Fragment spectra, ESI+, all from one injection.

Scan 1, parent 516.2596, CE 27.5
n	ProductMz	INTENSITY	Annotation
1	69.034	0.050	C4H5O+
2	71.050	0.034	C4H7O+
3	81.034	0.027	C5H5O+
4	84.081	0.034	C5H10N+
5	85.029	0.073	C4H5O2+
6	97.029	0.027	C5H5O2+
7	115.039	0.066	C5H7O3+
8	122.097	0.032	C8H12N+
9	127.039	0.044	C6H7O3+
10	134.096	0.026	C9H12N+
11	136.112	0.041	C9H14N+
12	145.050	0.040	C6H9O4+
13	164.144	0.187	C11H18N+
14	182.118	0.170	C10H16NO2+
15	205.086	0.030	C12H13O3+
16	208.133	0.048	C12H18NO2+
17	234.148	0.029	C14H20NO2+
18	235.061	0.039	C12H11O5+
19	253.071	0.058	C12H13O6+
20	278.175	0.064	C16H24NO3+
21	498.249	0.129	C28H36NO7+ (H2O lost)
22	516.259	1.000	C28H38NO8+ (precursor)
Best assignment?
Best ion formula, uncertain: C28H38NO8+.

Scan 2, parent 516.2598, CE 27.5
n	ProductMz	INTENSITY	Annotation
1	69.034	0.042	C4H5O+
2	71.050	0.027	C4H7O+
3	81.034	0.023	C5H5O+
4	83.073	0.023
5	84.081	0.030	C5H10N+
6	85.029	0.054	C4H5O2+
7	97.029	0.025	C5H5O2+
8	115.039	0.050	C5H7O3+
9	122.097	0.024	C8H12N+
10	127.039	0.053	C6H7O3+
11	134.097	0.030	C9H12N+
12	136.112	0.034	C9H14N+
13	145.050	0.036	C6H9O4+
14	164.144	0.066	C11H18N+
15	182.118	0.144	C10H16NO2+
16	205.086	0.030	C12H13O3+
17	208.134	0.051	C12H18NO2+
18	235.061	0.026	C12H11O5+
19	253.071	0.056	C12H13O6+
20	278.175	0.065	C16H24NO3+
21	498.249	0.110	C28H36NO7+ (H2O lost)
22	516.259	1.000	C28H38NO8+ (precursor)
What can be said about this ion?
Best ion formula, uncertain: C28H38NO8+.

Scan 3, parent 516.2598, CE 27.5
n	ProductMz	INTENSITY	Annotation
1	69.034	0.019	C4H5O+
2	70.066	0.021	C4H8N+
3	71.050	0.037	C4H7O+
4	84.081	0.041	C5H10N+
5	91.055	0.026	C7H7+
6	122.097	0.031	C8H12N+
7	123.081	0.022	C8H11O+
8	134.096	0.038	C9H12N+
9	136.112	0.055	C9H14N+
10	150.092	0.022	C9H12NO+
11	152.107	0.028	C9H14NO+
12	164.144	0.092	C11H18N+
13	179.070	0.020	C10H11O3+
14	182.118	0.184	C10H16NO2+
15	208.133	0.054	C12H18NO2+
16	234.149	0.038	C14H20NO2+
17	235.060	0.054	C12H11O5+
18	253.071	0.067	C12H13O6+
19	260.165	0.024	C16H22NO2+
20	278.175	0.079	C16H24NO3+
21	498.249	0.139	C28H36NO7+ (H2O lost)
22	516.259	1.000	C28H38NO8+ (precursor)
What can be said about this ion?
Best ion formula, uncertain: C28H38NO8+.

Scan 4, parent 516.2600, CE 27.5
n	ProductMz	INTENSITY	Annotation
1	69.034	0.064	C4H5O+
2	71.050	0.035	C4H7O+
3	84.081	0.043	C5H10N+
4	85.029	0.097	C4H5O2+
5	97.029	0.049	C5H5O2+
6	115.039	0.077	C5H7O3+
7	122.097	0.028	C8H12N+
8	127.039	0.057	C6H7O3+
9	133.050	0.027	C5H9O4+
10	136.112	0.039	C9H14N+
11	137.060	0.028	C8H9O2+
12	145.050	0.051	C6H9O4+
13	150.091	0.028	C9H12NO+
14	164.144	0.224	C11H18N+
15	182.118	0.196	C10H16NO2+
16	205.086	0.036	C12H13O3+
17	208.133	0.032	C12H18NO2+
18	235.061	0.028	C12H11O5+
19	253.070	0.058	C12H13O6+
20	278.175	0.070	C16H24NO3+
21	498.250	0.123	C28H36NO7+ (H2O lost)
22	516.259	1.000	C28H38NO8+ (precursor)
What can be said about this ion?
Best ion formula, uncertain: C28H38NO8+.

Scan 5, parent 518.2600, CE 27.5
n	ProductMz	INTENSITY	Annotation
1	61.029	0.020
2	69.034	0.069	C4H5O+
3	81.034	0.025	C5H5O+
4	85.029	0.080	C4H5O2+
5	87.045	0.019
6	97.029	0.035	C5H5O2+
7	125.060	0.017
8	127.039	0.018
9	134.096	0.034	C9H12N+
10	163.040	0.027	C9H7O3+
11	220.133	0.017
12	246.149	0.058	C15H20NO2+
13	248.165	0.019
14	264.159	0.162	C15H22NO3+
15	320.185	0.134	C18H26NO4+
16	338.196	0.312	C18H28NO5+
17	356.206	0.534	C18H30NO6+
18	518.259	1.000	C24H40NO11+ (precursor)
Best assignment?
Ion formula C24H40NO11+; adduct and structure open.

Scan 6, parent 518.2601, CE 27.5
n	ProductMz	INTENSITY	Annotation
1	69.034	0.057	C4H5O+
2	85.029	0.052	C4H5O2+
3	152.107	0.036
4	264.160	0.151	C15H22NO3+
5	282.170	0.057	C15H24NO4+
6	320.186	0.062	C18H26NO4+
7	338.196	0.262	C18H28NO5+
8	356.207	1.000	C18H30NO6+
9	518.260	0.677	C24H40NO11+ (precursor)
Best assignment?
Ion C24H40NO11+, likely [M+H]+ of C24H39NO11; structure open.

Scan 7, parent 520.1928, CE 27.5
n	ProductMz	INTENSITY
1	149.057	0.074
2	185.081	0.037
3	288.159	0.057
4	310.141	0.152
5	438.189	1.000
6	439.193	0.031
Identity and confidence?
Not annotated.

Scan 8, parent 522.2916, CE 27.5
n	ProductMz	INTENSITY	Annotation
1	57.034	0.282	C3H5O+
2	69.034	0.246	C4H5O+
3	73.029	0.384	C3H5O2+
4	85.029	0.650	C4H5O2+
5	97.029	0.200	C5H5O2+
6	105.070	0.249	C8H9+
7	107.086	0.283	C8H11+
8	115.039	0.272	C5H7O3+
9	119.086	0.618	C9H11+
10	121.101	0.269	C9H13+
11	133.101	0.443	C10H13+
12	145.101	0.206	C11H13+
13	147.117	0.316	C11H15+
14	163.039	0.218	C9H7O3+
15	173.133	0.349	C13H17+
16	175.148	1.000	C13H19+
17	187.149	0.251	C14H19+
18	193.159	0.246	C13H21O+
19	271.169	0.315	C18H23O2+
20	289.180	0.536
21	307.190	0.979
22	325.201	0.244	C18H29O5+
What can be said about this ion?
Ion C24H44NO11+, likely [M+NH4]+ of C24H40O11; structure open.

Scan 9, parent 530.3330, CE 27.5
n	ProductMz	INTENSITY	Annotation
1	55.055	0.249	C4H7+
2	67.055	0.366	C5H7+
3	79.055	0.402	C6H7+
4	81.034	0.821	C5H5O+
5	81.071	0.401	C6H9+
6	83.050	0.223	C5H7O+
7	83.086	0.323	C6H11+
8	85.029	0.334	C4H5O2+
9	91.055	0.525	C7H7+
10	93.071	0.361	C7H9+
11	95.050	0.396	C6H7O+
12	105.070	0.370	C8H9+
13	119.086	0.333	C9H11+
14	133.101	0.251	C10H13+
15	147.117	0.279	C11H15+
16	157.101	0.223	C12H13+
17	193.122	0.685	C12H17O2+
18	211.133	0.955	C12H19O3+
19	267.159	0.313	C15H23O4+
20	285.170	1.000	C15H25O5+
21	351.253	0.269	C21H35O4+
22	495.296	0.642	C27H43O8+ (H2O + NH3 lost)
Best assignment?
Ion C27H48NO9+, likely [M+NH4]+ of C27H44O9; structure open.

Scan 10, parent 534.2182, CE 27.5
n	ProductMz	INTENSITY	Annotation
1	69.034	0.097	C4H5O+
2	79.055	0.154	C6H7+
3	91.055	0.090	C7H7+
4	97.065	0.112	C6H9O+
5	105.070	0.534	C8H9+
6	121.065	0.329	C8H9O+
7	131.086	0.100	C10H11+
8	133.065	0.276	C9H9O+
9	145.065	0.114	C10H9O+
10	145.101	0.516	C11H13+
11	158.073	0.184	C11H10O+•
12	159.081	0.148	C11H11O+
13	159.117	0.192	C12H15+
14	173.096	1.000	C12H13O+
15	187.112	0.437	C13H15O+
16	197.096	0.102	C14H13O+
17	205.123	0.200	C13H17O2+
18	215.107	0.847	C14H15O2+
19	233.117	0.802	C14H17O3+
20	287.055	0.583	C15H11O6+
21	337.128	0.280	C17H21O7+
22	355.139	0.200	C17H23O8+
Which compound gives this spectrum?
Ion C23H36NO13+, likely [M+NH4]+ of C23H32O13; structure open.

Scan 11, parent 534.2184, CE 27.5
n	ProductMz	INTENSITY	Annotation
1	69.034	0.167	C4H5O+
2	79.055	0.099	C6H7+
3	91.055	0.088	C7H7+
4	105.070	0.747	C8H9+
5	117.070	0.095	C9H9+
6	119.086	0.077	C9H11+
7	121.065	0.079	C8H9O+
8	131.086	0.138	C10H11+
9	133.065	0.145	C9H9O+
10	145.065	0.076	C10H9O+
11	145.101	1.000	C11H13+
12	158.073	0.090
13	159.117	0.355	C12H15+
14	161.096	0.089	C11H13O+
15	173.096	0.485	C12H13O+
16	187.112	0.310	C13H15O+
17	197.097	0.079	C14H13O+
18	205.122	0.924	C13H17O2+
19	215.107	0.916	C14H15O2+
20	233.117	0.434	C14H17O3+
21	337.128	0.128	C17H21O7+
22	499.180	0.089	C23H31O12+ (H2O + NH3 lost)
What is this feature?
Ion C23H36NO13+, likely [M+NH4]+ of C23H32O13; structure open.

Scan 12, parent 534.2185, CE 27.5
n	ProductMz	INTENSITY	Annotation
1	69.034	0.172	C4H5O+
2	91.055	0.081	C7H7+
3	99.044	0.082	C5H7O2+
4	105.070	0.698	C8H9+
5	117.070	0.112	C9H9+
6	119.086	0.079	C9H11+
7	121.065	0.079	C8H9O+
8	131.086	0.111	C10H11+
9	133.065	0.124	C9H9O+
10	133.101	0.088	C10H13+
11	145.101	1.000	C11H13+
12	158.073	0.104	C11H10O+•
13	159.080	0.082	C11H11O+
14	159.117	0.358	C12H15+
15	161.097	0.100	C11H13O+
16	173.096	0.539	C12H13O+
17	187.112	0.336	C13H15O+
18	205.122	0.967	C13H17O2+
19	215.107	0.906	C14H15O2+
20	233.117	0.478	C14H17O3+
21	337.128	0.191	C17H21O7+
22	499.179	0.119
Identity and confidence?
Ion C23H36NO13+, likely [M+NH4]+ of C23H32O13; structure open.

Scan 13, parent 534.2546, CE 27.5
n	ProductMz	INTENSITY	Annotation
1	91.055	0.057	C7H7+
2	119.049	0.059	C8H7O+
3	121.065	0.037
4	133.065	0.179	C9H9O+
5	157.101	0.138	C12H13+
6	175.112	1.000	C12H15O+
Annotation?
Ion C24H40NO12+, likely [M+NH4]+ of C24H36O12; structure open. Likely class: Organooxygen compounds.

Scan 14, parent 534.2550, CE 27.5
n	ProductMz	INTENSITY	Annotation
1	85.029	0.041	C4H5O2+
2	91.055	0.073	C7H7+
3	119.050	0.061	C8H7O+
4	121.065	0.038
5	133.065	0.195	C9H9O+
6	157.101	0.149	C12H13+
7	175.112	1.000	C12H15O+
What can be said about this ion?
Ion C24H40NO12+, likely [M+NH4]+ of C24H36O12; structure open.

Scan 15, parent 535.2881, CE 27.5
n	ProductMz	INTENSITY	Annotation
1	57.034	0.005	C3H5O+
2	67.055	0.007	C5H7+
3	69.918	0.006
4	79.055	0.006	C6H7+
5	81.034	0.020	C5H5O+
6	81.071	0.006	C6H9+
7	83.086	0.005	C6H11+
8	85.029	0.010	C4H5O2+
9	91.054	0.006	C7H7+
10	93.070	0.007	C7H9+
11	95.050	0.007	C6H7O+
12	95.086	0.007	C7H11+
13	104.108	0.006
14	105.070	0.005	C8H9+
15	119.086	0.006	C9H11+
16	133.102	0.006	C10H13+
17	233.115	0.007	C12H18NaO3+
18	251.125	0.037	C12H20NaO4+
19	299.062	0.006
20	307.152	0.031	C15H24NaO5+
21	517.281	0.008
22	535.288	1.000	C27H44NaO9+ (precursor)
What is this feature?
Ion C27H44NaO9+, likely [M+Na]+ of C27H44O9; structure open.

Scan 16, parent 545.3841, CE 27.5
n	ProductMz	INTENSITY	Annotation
1	55.055	0.322	C4H7+
2	67.055	0.563	C5H7+
3	69.071	0.193	C5H9+
4	79.055	0.361	C6H7+
5	81.034	0.214	C5H5O+
6	81.071	0.533	C6H9+
7	91.055	0.366	C7H7+
8	93.070	0.420	C7H9+
9	95.050	0.181	C6H7O+
10	95.086	0.315	C7H11+
11	105.070	0.331	C8H9+
12	107.086	0.220	C8H11+
13	109.102	0.193	C8H13+
14	119.086	0.272	C9H11+
15	121.101	0.182	C9H13+
16	131.086	0.292	C10H11+
17	145.101	0.172	C11H13+
18	267.159	0.331	C15H23O4+
19	335.258	0.220	C21H35O3+
20	453.337	0.178	C30H45O3+ (C3H8O3 lost)
21	527.373	0.680	C33H51O5+ (H2O lost)
22	545.384	1.000	C33H53O6+ (precursor)
Which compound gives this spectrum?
Ion formula C33H53O6+; adduct and structure open.

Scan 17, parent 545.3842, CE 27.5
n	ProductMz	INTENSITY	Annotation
1	55.055	0.261	C4H7+
2	67.055	0.570	C5H7+
3	69.071	0.149	C5H9+
4	79.055	0.541	C6H7+
5	81.034	0.360	C5H5O+
6	81.071	0.536	C6H9+
7	83.086	0.172	C6H11+
8	91.055	0.432	C7H7+
9	93.070	0.515	C7H9+
10	95.050	0.216	C6H7O+
11	95.086	0.316	C7H11+
12	105.070	0.316	C8H9+
13	107.086	0.247	C8H11+
14	119.086	0.257	C9H11+
15	121.101	0.212	C9H13+
16	131.086	0.193	C10H11+
17	133.101	0.162	C10H13+
18	147.117	0.150	C11H15+
19	193.123	0.291	C12H17O2+
20	211.133	0.356	C12H19O3+
21	527.373	0.217	C33H51O5+ (H2O lost)
22	545.385	1.000	C33H53O6+ (precursor)
What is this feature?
Ion formula C33H53O6+; adduct and structure open.

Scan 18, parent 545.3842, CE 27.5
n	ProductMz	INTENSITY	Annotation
1	55.055	0.281	C4H7+
2	67.055	0.558	C5H7+
3	69.071	0.174	C5H9+
4	79.055	0.380	C6H7+
5	81.034	0.246	C5H5O+
6	81.071	0.524	C6H9+
7	83.086	0.204	C6H11+
8	91.055	0.281	C7H7+
9	93.071	0.366	C7H9+
10	95.086	0.361	C7H11+
11	97.102	0.187	C7H13+
12	105.070	0.312	C8H9+
13	107.086	0.289	C8H11+
14	109.102	0.194	C8H13+
15	119.086	0.234	C9H11+
16	121.102	0.183	C9H13+
17	131.086	0.231	C10H11+
18	145.101	0.171	C11H13+
19	267.159	0.174	C15H23O4+
20	335.258	0.164	C21H35O3+
21	527.374	0.542	C33H51O5+ (H2O lost)
22	545.384	1.000	C33H53O6+ (precursor)
Best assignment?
Ion formula C33H53O6+; adduct and structure open.

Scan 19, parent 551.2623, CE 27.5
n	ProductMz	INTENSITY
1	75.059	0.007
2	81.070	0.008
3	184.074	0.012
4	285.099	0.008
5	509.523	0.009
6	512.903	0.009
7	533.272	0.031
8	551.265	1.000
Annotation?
No confident match or formula.

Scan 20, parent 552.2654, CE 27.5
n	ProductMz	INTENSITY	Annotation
1	69.034	0.381	C4H5O+
2	69.071	0.375	C5H9+
3	83.050	0.683	C5H7O+
4	93.070	0.385	C7H9+
5	97.065	0.684	C6H9O+
6	105.070	0.668	C8H9+
7	107.086	0.362	C8H11+
8	119.086	0.659	C9H11+
9	121.065	0.471	C8H9O+
10	125.060	0.970	C7H9O2+
11	143.070	0.684	C7H11O3+
12	145.101	1.000	C11H13+
13	159.117	0.524	C12H15+
14	163.112	0.431	C11H15O+
15	173.096	0.832	C12H13O+
16	175.148	0.530	C13H19+
17	187.112	0.719	C13H15O+
18	205.122	0.600	C13H17O2+
19	215.107	0.797	C14H15O2+
20	233.117	0.842	C14H17O3+
21	251.128	0.775	C14H19O4+
22	304.053	0.537
Identity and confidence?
Ion C24H42NO13+, likely [M+NH4]+ of C24H38O13; structure open.

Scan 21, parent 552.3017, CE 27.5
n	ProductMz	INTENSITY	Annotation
1	55.055	0.081	C4H7+
2	69.071	0.104	C5H9+
3	71.050	0.074	C4H7O+
4	81.071	0.085	C6H9+
5	83.086	0.043	C6H11+
6	85.029	0.068	C4H5O2+
7	91.055	0.085	C7H7+
8	93.070	0.043	C7H9+
9	95.086	0.093	C7H11+
10	105.070	0.206	C8H9+
11	107.086	0.157	C8H11+
12	117.070	0.058	C9H9+
13	119.086	0.925	C9H11+
14	121.101	0.052	C9H13+
15	133.101	0.250	C10H13+
16	147.117	0.039
17	175.148	1.000	C13H19+
18	215.092	0.036
19	233.102	0.057	C10H17O6+
Best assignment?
Ion C25H46NO12+, likely [M+NH4]+ of C25H42O12; structure open.
Chance of each structure for C25H42O12 [M+NH4]+: 0.17 CC1=C(C=CC(C)OC2OC(CO)C(O)C(O)C2O)C(C)(C)CC(OC2OC(CO)C(O)C(O)C2O)C1; 0.09 3-hydroxy-beta-ionol 3-[glucosyl-(1->6)-glucoside], CC1=C(C=CC(C)O)C(C)(C)CC(OC2OC(COC3OC(CO)C(O)C(O)C3O)C(O)C(O)C2O)C1; 0.74 something else

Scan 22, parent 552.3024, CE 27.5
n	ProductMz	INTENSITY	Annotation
1	55.055	0.065	C4H7+
2	69.071	0.108	C5H9+
3	71.050	0.112	C4H7O+
4	81.071	0.105	C6H9+
5	83.086	0.038
6	85.029	0.096	C4H5O2+
7	91.055	0.105	C7H7+
8	93.070	0.051	C7H9+
9	95.086	0.127	C7H11+
10	105.070	0.232	C8H9+
11	107.086	0.193	C8H11+
12	117.070	0.049	C9H9+
13	119.086	1.000	C9H11+
14	121.101	0.058	C9H13+
15	127.039	0.033
16	133.101	0.243	C10H13+
17	145.050	0.042	C6H9O4+
18	147.117	0.046	C11H15+
19	163.060	0.035
20	175.148	0.977	C13H19+
21	233.102	0.044	C10H17O6+
What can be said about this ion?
Ion C25H46NO12+, likely [M+NH4]+ of C25H42O12; structure open. Likely class: Prenol lipids.
Chance of each structure for C25H42O12 [M+NH4]+: 0.17 CC1=C(C=CC(C)OC2OC(CO)C(O)C(O)C2O)C(C)(C)CC(OC2OC(CO)C(O)C(O)C2O)C1; 0.09 3-hydroxy-beta-ionol 3-[glucosyl-(1->6)-glucoside], CC1=C(C=CC(C)O)C(C)(C)CC(OC2OC(COC3OC(CO)C(O)C(O)C3O)C(O)C(O)C2O)C1; 0.74 something else

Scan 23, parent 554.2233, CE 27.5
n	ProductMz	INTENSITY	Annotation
1	67.055	0.054	C5H7+
2	69.034	0.054	C4H5O+
3	85.029	0.070	C4H5O2+
4	95.050	0.157	C6H7O+
5	95.086	0.091	C7H11+
6	112.076	0.054	C6H10NO+
7	123.044	0.247	C7H7O2+
8	137.060	0.079	C8H9O2+
9	150.091	0.092	C9H12NO+
10	151.075	0.061	C9H11O2+
11	161.060	0.045	C10H9O2+
12	165.055	0.115	C9H9O3+
13	174.091	0.046	C11H12NO+
14	178.086	0.091	C10H12NO2+
15	202.086	0.092	C12H12NO2+
16	209.105	0.054
17	220.097	0.066	C12H14NO3+
18	314.138	0.056	C18H20NO4+
19	332.149	0.354	C18H22NO5+
20	374.160	0.098	C20H24NO6+
21	392.170	1.000	C20H26NO7+
22	554.222	0.308	C26H36NO12+ (precursor)
Best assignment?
Ion C26H36NO12+, likely [M+H]+ of C26H35NO12; structure open.

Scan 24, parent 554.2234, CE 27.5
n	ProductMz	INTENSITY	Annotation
1	69.034	0.035
2	85.029	0.072	C4H5O2+
3	95.086	0.043	C7H11+
4	105.070	0.099	C8H9+
5	121.065	0.055	C8H9O+
6	123.081	0.085	C8H11O+
7	127.039	0.040	C6H7O3+
8	133.065	0.061	C9H9O+
9	135.044	0.034
10	137.060	0.039
11	150.068	0.370	C9H10O2+•
12	151.075	1.000	C9H11O2+
13	165.091	0.453	C10H13O2+
14	175.075	0.105	C11H11O2+
15	217.086	0.035
16	257.117	0.034
17	283.133	0.077	C18H19O3+
18	289.143	0.446	C17H21O4+
19	313.143	0.166	C19H21O4+
20	355.154	0.203	C21H23O5+
21	379.154	0.086	C23H23O5+
22	397.164	0.047	C23H25O6+
Identity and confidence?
Ion C26H36NO12+, likely [M+NH4]+ of C26H32O12; structure open.

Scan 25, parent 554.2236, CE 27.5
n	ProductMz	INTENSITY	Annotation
1	81.034	0.031
2	85.029	0.072	C4H5O2+
3	91.055	0.076	C7H7+
4	93.070	0.043	C7H9+
5	103.055	0.038
6	105.070	0.038
7	109.029	0.032
8	121.065	0.119	C8H9O+
9	123.081	0.076	C8H11O+
10	127.039	0.032
11	136.052	0.031
12	137.060	0.047	C8H9O2+
13	150.068	0.230	C9H10O2+•
14	151.075	1.000	C9H11O2+
15	165.091	0.284	C10H13O2+
16	175.075	0.162	C11H11O2+
17	289.143	0.541	C17H21O4+
18	313.143	0.286	C19H21O4+
19	331.154	0.044	C19H23O5+
20	355.154	0.155	C21H23O5+
21	379.154	0.086	C23H23O5+
22	397.164	0.090	C23H25O6+
What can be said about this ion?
Ion C26H36NO12+, likely [M+NH4]+ of C26H32O12; structure open.

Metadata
Study organism: Stemona japonica
Instrument: Q Exactive
Data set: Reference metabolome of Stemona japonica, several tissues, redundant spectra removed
